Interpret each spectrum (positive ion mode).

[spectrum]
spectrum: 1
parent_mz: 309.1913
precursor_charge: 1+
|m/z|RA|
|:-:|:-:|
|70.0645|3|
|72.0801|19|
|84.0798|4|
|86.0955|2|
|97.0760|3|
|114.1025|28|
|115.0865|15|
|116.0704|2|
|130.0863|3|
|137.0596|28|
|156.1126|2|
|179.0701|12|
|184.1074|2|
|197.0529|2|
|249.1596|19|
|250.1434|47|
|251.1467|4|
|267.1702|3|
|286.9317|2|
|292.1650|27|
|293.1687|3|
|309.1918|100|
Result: Ion C15H25N4O3+, likely [M+H]+ of C15H24N4O3; structure open. (p = 0.98). Elutes at 1.6 min.
Ranked candidates for C15H24N4O3 [M+H]+: COc1cc(CCC(=O)NCCCCNC(=N)N)ccc1O (in silico) 0.13; COc1ccc(CCC(=O)NCCCCNC(=N)N)cc1O (in silico) 0.07; other 0.80
Peak formulas, by exact mass: 70.0645 C4H8N+; 72.0801 C4H10N+; 84.0798 C5H10N+; 97.0760 C5H9N2+; 114.1025 C5H12N3+; 115.0865 C5H11N2O+; 130.0863 C6H12NO2+; 137.0596 C8H9O2+; 179.0701 C10H11O3+; 184.1074 C8H14N3O2+; 249.1596 C14H21N2O2+; 250.1434 C14H20NO3+; 267.1702 C14H23N2O3+; 292.1650 C15H22N3O3+; 309.1918 C15H25N4O3+ (precursor)

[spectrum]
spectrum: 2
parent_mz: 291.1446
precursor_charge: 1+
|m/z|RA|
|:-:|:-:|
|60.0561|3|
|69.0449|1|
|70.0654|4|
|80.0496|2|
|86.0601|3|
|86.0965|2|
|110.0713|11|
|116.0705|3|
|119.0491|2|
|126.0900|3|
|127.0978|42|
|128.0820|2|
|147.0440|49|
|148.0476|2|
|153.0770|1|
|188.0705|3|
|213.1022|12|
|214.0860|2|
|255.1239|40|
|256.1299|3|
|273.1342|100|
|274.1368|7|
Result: Tentative composition C14H19N4O3+. (p = 0.74). Elutes at 1.6 min.
Peak formulas, by exact mass: 110.0713 C5H8N3+; 127.0978 C5H11N4+; 147.0440 C9H7O2+; 213.1022 C13H13N2O+; 255.1239 C14H15N4O+; 273.1342 C14H17N4O2+

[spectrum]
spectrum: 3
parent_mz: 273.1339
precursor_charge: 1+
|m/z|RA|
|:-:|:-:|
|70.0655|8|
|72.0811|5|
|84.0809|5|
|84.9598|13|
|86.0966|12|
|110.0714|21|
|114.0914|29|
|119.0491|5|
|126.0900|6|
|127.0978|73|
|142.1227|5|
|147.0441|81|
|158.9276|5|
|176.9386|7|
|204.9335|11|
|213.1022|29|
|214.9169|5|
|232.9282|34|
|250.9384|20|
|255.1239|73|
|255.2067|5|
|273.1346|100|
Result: Tentative composition C14H17N4O2+. (p = 0.83). Elutes at 1.6 min.
Peak formulas, by exact mass: 70.0655 C4H8N+; 72.0811 C4H10N+; 84.0809 C5H10N+; 86.0966 C5H12N+; 110.0714 C5H8N3+; 114.0914 C6H12NO+; 119.0491 C8H7O+; 127.0978 C5H11N4+; 147.0441 C9H7O2+; 213.1022 C13H13N2O+; 255.1239 C14H15N4O+; 273.1346 C14H17N4O2+ (precursor)

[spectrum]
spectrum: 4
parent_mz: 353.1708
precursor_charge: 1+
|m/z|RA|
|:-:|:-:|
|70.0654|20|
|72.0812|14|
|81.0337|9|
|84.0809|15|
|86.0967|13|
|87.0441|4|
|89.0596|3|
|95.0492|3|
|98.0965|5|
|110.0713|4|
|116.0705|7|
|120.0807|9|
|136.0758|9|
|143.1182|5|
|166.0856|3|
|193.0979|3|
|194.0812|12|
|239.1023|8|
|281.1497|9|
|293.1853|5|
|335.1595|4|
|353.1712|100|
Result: Tentative composition C17H25N2O6+. (p = 0.72). Elutes at 1.8 min.
Peak formulas, by exact mass: 70.0654 C4H8N+; 72.0812 C4H10N+; 81.0337 C5H5O+; 84.0809 C5H10N+; 86.0967 C5H12N+; 87.0441 C4H7O2+; 89.0596 C4H9O2+; 95.0492 C6H7O+; 98.0965 C6H12N+; 116.0705 C5H10NO2+; 120.0807 C8H10N+; 136.0758 C8H10NO+; 143.1182 C7H15N2O+; 166.0856 C9H12NO2+; 193.0979 C10H13N2O2+; 194.0812 C10H12NO3+; 239.1023 C11H15N2O4+; 281.1497 C14H21N2O4+; 335.1595 C17H23N2O5+; 353.1712 C17H25N2O6+ (precursor)

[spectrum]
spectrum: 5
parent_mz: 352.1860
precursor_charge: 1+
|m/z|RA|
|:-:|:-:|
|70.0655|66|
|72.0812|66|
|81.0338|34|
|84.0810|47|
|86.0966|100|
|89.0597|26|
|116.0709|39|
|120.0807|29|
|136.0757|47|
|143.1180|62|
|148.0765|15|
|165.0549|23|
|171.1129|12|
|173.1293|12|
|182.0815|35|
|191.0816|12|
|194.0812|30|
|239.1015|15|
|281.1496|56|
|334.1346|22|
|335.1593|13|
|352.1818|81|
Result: Unknown. Elutes at 1.8 min.

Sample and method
Species: Homo sapiens
Acquired on: Q Exactive
Study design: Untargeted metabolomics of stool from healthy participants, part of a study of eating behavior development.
Extract: ethanol-water (9:1)
Method: C18 RP-UHPLC, Q Exactive, positive mode
Material: stool
Clinical group: healthy
Data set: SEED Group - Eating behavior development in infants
